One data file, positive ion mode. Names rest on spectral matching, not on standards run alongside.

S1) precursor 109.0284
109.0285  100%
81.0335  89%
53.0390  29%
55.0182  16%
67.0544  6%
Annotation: Ion formula C6H5O2+; adduct and structure open. (p = 1.00). RT 1.6 min.
Peaks:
- 109.0285 = C6H5O2+ (precursor)
- 81.0335 = C5H5O+
- 55.0182 = C3H3O+
- 53.0390 = C4H5+

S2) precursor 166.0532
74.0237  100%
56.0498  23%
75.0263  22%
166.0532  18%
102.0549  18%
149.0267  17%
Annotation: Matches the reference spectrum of Methionine sulfoxide. Formula C5H11NO3S, ion [M+H]+, structure CS(=O)CCC(N)C(=O)O. Class: Organic acids and derivatives > Carboxylic acids and derivatives. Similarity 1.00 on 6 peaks. RT 1.6 min.
Peaks:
- 166.0532 = C5H12NO3S+ (precursor)
- 149.0267 = C5H9O3S+
- 102.0549 = C4H8NO2+ from *CCC(N)C(=O)O
- 74.0237 = C2H4NO2+
- 56.0498 = C3H6N+

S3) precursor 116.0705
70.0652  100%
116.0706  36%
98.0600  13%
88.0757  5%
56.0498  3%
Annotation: Ion formula C5H10NO2+; adduct and structure open. Class: Carboxylic acids and derivatives. May be an in-source fragment. (p = 1.00). RT 1.6 min.
Peaks:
- 116.0706 = C5H10NO2+ (precursor)
- 98.0600 = C5H8NO+
- 88.0757 = C4H10NO+
- 70.0652 = C4H8N+

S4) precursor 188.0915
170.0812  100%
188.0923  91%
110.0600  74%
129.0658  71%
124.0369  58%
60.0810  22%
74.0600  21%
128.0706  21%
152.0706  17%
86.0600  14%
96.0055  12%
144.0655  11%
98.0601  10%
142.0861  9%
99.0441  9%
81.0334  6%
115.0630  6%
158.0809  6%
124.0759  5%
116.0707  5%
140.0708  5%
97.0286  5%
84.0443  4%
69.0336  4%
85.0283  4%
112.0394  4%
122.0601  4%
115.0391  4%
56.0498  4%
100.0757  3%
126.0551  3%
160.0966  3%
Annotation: Ion formula C8H14NO4+; adduct and structure open. (p = 0.99). RT 1.7 min.
Peaks:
- 188.0923 = C8H14NO4+ (precursor)
- 170.0812 = C8H12NO3+
- 158.0809 = C7H12NO3+
- 152.0706 = C8H10NO2+
- 144.0655 = C6H10NO3+
- 142.0861 = C7H12NO2+
- 140.0708 = C7H10NO2+
- 128.0706 = C6H10NO2+
- 124.0759 = C7H10NO+
- 116.0707 = C5H10NO2+
- 110.0600 = C6H8NO+
- 99.0441 = C5H7O2+
- 98.0601 = C5H8NO+
- 97.0286 = C5H5O2+
- 86.0600 = C4H8NO+
- 85.0283 = C4H5O2+
- 84.0443 = C4H6NO+
- 81.0334 = C5H5O+
- 74.0600 = C3H8NO+
- 69.0336 = C4H5O+
- 60.0810 = C3H10N+

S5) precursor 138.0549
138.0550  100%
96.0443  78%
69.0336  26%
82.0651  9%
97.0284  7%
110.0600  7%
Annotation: Ion formula C7H8NO2+; adduct and structure open. (p = 1.00). RT 1.7 min.
Peaks:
- 138.0550 = C7H8NO2+ (precursor)
- 110.0600 = C6H8NO+
- 97.0284 = C5H5O2+
- 96.0443 = C5H6NO+
- 82.0651 = C5H8N+
- 69.0336 = C4H5O+

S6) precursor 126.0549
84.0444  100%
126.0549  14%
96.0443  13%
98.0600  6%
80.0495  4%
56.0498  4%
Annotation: Ion formula C6H8NO2+; adduct and structure open. (p = 1.00). RT 1.7 min.
Peaks:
- 126.0549 = C6H8NO2+ (precursor)
- 98.0600 = C5H8NO+
- 96.0443 = C5H6NO+
- 84.0444 = C4H6NO+
- 80.0495 = C5H6N+

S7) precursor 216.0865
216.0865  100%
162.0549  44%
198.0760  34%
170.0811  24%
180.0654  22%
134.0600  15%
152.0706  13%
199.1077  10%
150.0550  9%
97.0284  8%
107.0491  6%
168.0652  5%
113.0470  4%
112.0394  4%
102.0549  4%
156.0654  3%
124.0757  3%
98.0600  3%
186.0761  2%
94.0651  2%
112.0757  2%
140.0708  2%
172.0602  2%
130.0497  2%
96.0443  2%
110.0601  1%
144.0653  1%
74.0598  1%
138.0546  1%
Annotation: Ion formula C9H14NO5+; adduct and structure open. (p = 1.00). RT 1.7 min.
Peaks:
- 216.0865 = C9H14NO5+ (precursor)
- 198.0760 = C9H12NO4+
- 186.0761 = C8H12NO4+
- 180.0654 = C9H10NO3+
- 172.0602 = C7H10NO4+
- 170.0811 = C8H12NO3+
- 168.0652 = C8H10NO3+
- 162.0549 = C9H8NO2+
- 156.0654 = C7H10NO3+
- 152.0706 = C8H10NO2+
- 150.0550 = C8H8NO2+
- 140.0708 = C7H10NO2+
- 134.0600 = C8H8NO+
- 124.0757 = C7H10NO+
- 112.0757 = C6H10NO+
- 112.0394 = C5H6NO2+
- 107.0491 = C7H7O+
- 102.0549 = C4H8NO2+
- 98.0600 = C5H8NO+
- 97.0284 = C5H5O2+
- 94.0651 = C6H8N+

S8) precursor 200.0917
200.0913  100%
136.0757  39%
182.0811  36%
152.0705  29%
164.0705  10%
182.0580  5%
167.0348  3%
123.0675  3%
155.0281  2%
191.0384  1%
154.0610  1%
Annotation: Ion C9H14NO4+, likely [M+H]+ of C9H13NO4; structure open. (p = 0.84). RT 1.7 min.
Chance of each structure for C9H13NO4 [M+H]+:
- Cc1ncc(CO)c(C(O)CO)c1O (in silico): 0.12
- none of these: 0.88
Peaks:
- 200.0913 = C9H14NO4+ (precursor)
- 182.0811 = C9H12NO3+
- 182.0580 = C9H10O4+•
- 164.0705 = C9H10NO2+
- 152.0705 = C8H10NO2+
- 136.0757 = C8H10NO+

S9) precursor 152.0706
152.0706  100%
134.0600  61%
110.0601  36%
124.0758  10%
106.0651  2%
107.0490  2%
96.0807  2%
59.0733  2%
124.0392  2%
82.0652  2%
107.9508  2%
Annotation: Ion formula C8H10NO2+; adduct and structure open. (p = 1.00) Co-elutes with S4, which gives this ion as a fragment: possibly formed in the source. RT 1.7 min.
Peaks:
- 152.0706 = C8H10NO2+ (precursor)
- 134.0600 = C8H8NO+
- 124.0758 = C7H10NO+
- 110.0601 = C6H8NO+

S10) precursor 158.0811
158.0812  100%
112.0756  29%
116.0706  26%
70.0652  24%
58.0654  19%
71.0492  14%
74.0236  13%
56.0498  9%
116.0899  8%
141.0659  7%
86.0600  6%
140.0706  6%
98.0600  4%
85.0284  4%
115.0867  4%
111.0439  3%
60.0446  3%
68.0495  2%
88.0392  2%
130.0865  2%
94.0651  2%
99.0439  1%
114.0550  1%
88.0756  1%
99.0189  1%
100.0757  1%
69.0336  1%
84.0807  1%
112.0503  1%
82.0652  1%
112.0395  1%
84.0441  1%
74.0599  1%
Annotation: Ion formula C7H12NO3+; adduct and structure open. Class: Carboxylic acids and derivatives. (p = 1.00). RT 1.8 min.
Peaks:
- 158.0812 = C7H12NO3+ (precursor)
- 140.0706 = C7H10NO2+
- 130.0865 = C6H12NO2+
- 116.0706 = C5H10NO2+
- 114.0550 = C5H8NO2+
- 112.0756 = C6H10NO+
- 111.0439 = C6H7O2+
- 99.0439 = C5H7O2+
- 98.0600 = C5H8NO+
- 94.0651 = C6H8N+
- 88.0756 = C4H10NO+
- 88.0392 = C3H6NO2+
- 86.0600 = C4H8NO+
- 85.0284 = C4H5O2+
- 74.0236 = C2H4NO2+
- 71.0492 = C4H7O+
- 70.0652 = C4H8N+
- 68.0495 = C4H6N+
- 60.0446 = C2H6NO+
- 58.0654 = C3H8N+
- 56.0498 = C3H6N+

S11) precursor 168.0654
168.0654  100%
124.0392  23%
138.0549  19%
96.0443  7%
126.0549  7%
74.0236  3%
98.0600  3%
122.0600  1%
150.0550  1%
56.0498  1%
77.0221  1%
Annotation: Ion formula C8H10NO3+; adduct and structure open. (p = 1.00). RT 1.8 min.
Peaks:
- 168.0654 = C8H10NO3+ (precursor)
- 150.0550 = C8H8NO2+
- 138.0549 = C7H8NO2+
- 126.0549 = C6H8NO2+
- 124.0392 = C6H6NO2+
- 122.0600 = C7H8NO+
- 98.0600 = C5H8NO+
- 96.0443 = C5H6NO+
- 74.0236 = C2H4NO2+

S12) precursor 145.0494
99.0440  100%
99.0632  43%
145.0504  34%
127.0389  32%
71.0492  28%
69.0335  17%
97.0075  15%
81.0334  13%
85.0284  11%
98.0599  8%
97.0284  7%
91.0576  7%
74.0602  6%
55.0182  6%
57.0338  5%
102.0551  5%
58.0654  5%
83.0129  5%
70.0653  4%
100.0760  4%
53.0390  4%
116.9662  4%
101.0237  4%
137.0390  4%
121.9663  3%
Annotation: Ion formula C6H9O4+; adduct and structure open. (p = 1.00). RT 1.8 min.
Peaks:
- 145.0504 = C6H9O4+ (precursor)
- 127.0389 = C6H7O3+
- 99.0440 = C5H7O2+
- 97.0284 = C5H5O2+
- 85.0284 = C4H5O2+
- 83.0129 = C4H3O2+
- 81.0334 = C5H5O+
- 71.0492 = C4H7O+
- 69.0335 = C4H5O+
- 57.0338 = C3H5O+
- 55.0182 = C3H3O+
- 53.0390 = C4H5+

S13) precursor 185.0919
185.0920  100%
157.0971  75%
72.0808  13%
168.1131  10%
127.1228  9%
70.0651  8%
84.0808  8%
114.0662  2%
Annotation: Ion formula C8H13N2O3+; adduct and structure open. Class: Carboxylic acids and derivatives. (p = 0.99). RT 1.8 min.
Peaks:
- 185.0920 = C8H13N2O3+ (precursor)
- 157.0971 = C7H13N2O2+
- 84.0808 = C5H10N+
- 72.0808 = C4H10N+
- 70.0651 = C4H8N+

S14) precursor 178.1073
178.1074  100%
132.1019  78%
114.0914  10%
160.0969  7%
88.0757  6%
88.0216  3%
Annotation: Ion C7H16NO4+, likely [M+H]+ of C7H15NO4; structure open. Class: Carboxylic acids and derivatives. (p = 0.97). RT 1.8 min.
Chance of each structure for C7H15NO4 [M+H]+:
- CC(CO)NC(C(=O)O)C(C)O: 0.39
- CC(NC(C)(C)C(=O)O)C(O)O: 0.07
- 2-[bis(2-hydroxyethyl)amino]propanoic acid, CC(C(=O)O)N(CCO)CCO (in silico): 0.03
- none of these: 0.51
Peaks:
- 178.1074 = C7H16NO4+ (precursor)
- 160.0969 = C7H14NO3+
- 132.1019 = C6H14NO2+
- 114.0914 = C6H12NO+
- 88.0757 = C4H10NO+

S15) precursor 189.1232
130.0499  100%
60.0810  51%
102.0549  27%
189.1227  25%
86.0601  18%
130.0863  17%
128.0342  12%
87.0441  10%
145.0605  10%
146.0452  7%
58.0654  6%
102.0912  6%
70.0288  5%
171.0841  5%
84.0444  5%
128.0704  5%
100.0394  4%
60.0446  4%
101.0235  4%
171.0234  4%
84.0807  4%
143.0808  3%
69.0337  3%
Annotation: Ion formula C8H17N2O3+; adduct and structure open. (p = 1.00). RT 1.8 min.
Peaks:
- 189.1227 = C8H17N2O3+ (precursor)
- 145.0605 = C5H9N2O3+
- 130.0863 = C6H12NO2+
- 130.0499 = C5H8NO3+
- 128.0704 = C6H10NO2+
- 102.0912 = C5H12NO+
- 102.0549 = C4H8NO2+
- 100.0394 = C4H6NO2+
- 87.0441 = C4H7O2+
- 86.0601 = C4H8NO+
- 84.0444 = C4H6NO+
- 70.0288 = C3H4NO+
- 60.0810 = C3H10N+
- 60.0446 = C2H6NO+
- 58.0654 = C3H8N+

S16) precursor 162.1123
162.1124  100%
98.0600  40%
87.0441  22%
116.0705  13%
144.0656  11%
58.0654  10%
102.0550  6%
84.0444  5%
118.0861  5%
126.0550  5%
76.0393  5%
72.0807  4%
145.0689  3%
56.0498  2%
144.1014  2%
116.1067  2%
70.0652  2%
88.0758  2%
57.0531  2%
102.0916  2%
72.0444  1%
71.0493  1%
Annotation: Ion formula C7H16NO3+; adduct and structure open. (p = 1.00). RT 1.9 min.
Peaks:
- 162.1124 = C7H16NO3+ (precursor)
- 144.1014 = C7H14NO2+
- 118.0861 = C5H12NO2+
- 116.1067 = C6H14NO+
- 116.0705 = C5H10NO2+
- 102.0916 = C5H12NO+
- 102.0550 = C4H8NO2+
- 98.0600 = C5H8NO+
- 88.0758 = C4H10NO+
- 87.0441 = C4H7O2+
- 84.0444 = C4H6NO+
- 76.0393 = C2H6NO2+
- 72.0807 = C4H10N+
- 70.0652 = C4H8N+
- 58.0654 = C3H8N+
- 56.0498 = C3H6N+

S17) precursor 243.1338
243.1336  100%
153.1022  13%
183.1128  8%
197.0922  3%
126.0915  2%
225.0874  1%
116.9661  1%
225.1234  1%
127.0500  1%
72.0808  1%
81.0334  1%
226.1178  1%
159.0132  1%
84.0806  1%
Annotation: Best ion formula, uncertain: C11H19N2O4+. Another ion of the same compound would help confirm this. (p = 0.78). RT 2.0 min.
Peaks:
- 243.1336 = C11H19N2O4+ (precursor)
- 225.1234 = C11H17N2O3+
- 197.0922 = C9H13N2O3+
- 183.1128 = C9H15N2O2+
- 153.1022 = C8H13N2O+
- 127.0500 = C5H7N2O2+
- 126.0915 = C7H12NO+
- 81.0334 = C5H5O+
- 72.0808 = C4H10N+

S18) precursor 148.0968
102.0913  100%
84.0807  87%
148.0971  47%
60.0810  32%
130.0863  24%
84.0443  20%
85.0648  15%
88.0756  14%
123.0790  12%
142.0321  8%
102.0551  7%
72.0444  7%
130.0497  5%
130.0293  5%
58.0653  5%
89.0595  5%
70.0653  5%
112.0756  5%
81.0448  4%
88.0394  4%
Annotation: Ion formula C6H14NO3+; adduct and structure open. Class: Carboxylic acids and derivatives. (p = 1.00). RT 2.0 min.
Peaks:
- 148.0971 = C6H14NO3+ (precursor)
- 130.0863 = C6H12NO2+
- 112.0756 = C6H10NO+
- 102.0913 = C5H12NO+
- 102.0551 = C4H8NO2+
- 89.0595 = C4H9O2+
- 88.0756 = C4H10NO+
- 85.0648 = C5H9O+
- 84.0807 = C5H10N+
- 84.0443 = C4H6NO+
- 72.0444 = C3H6NO+
- 70.0653 = C4H8N+
- 60.0810 = C3H10N+
- 58.0653 = C3H8N+

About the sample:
Organism or sample type: Homo sapiens
Treatment: vegan diet
Method: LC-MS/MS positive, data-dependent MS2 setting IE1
Material: stool
Extract: lyophilized
Project: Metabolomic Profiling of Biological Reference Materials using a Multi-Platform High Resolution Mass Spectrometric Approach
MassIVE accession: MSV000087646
